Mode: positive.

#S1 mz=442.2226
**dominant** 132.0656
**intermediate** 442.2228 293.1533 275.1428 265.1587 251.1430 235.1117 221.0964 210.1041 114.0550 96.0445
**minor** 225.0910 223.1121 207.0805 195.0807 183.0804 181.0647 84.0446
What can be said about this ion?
Tentative composition C25H32NO6+. RT 2.5 min.
Peaks: 442.2228: precursor; 293.1533: C20H21O2+; 275.1428: C20H19O+; 265.1587: C19H21O+; 251.1430: C18H19O+; 235.1117: C17H15O+; 223.1121: C16H15O+; 221.0964: C16H13O+; 207.0805: C15H11O+; 183.0804: C13H11O+; 132.0656: C5H10NO3+; 114.0550: C5H8NO2+; 96.0445: C5H6NO+

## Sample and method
Source: Amycolatopsis
Acquired on: Q-Exactive
Preparation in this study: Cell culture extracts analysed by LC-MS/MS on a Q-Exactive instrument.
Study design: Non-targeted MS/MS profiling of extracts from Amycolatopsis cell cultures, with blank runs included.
Material: cell culture extract
Method: Q-Exactive LC-MS/MS
Data set: Amycolatopsis Extracts
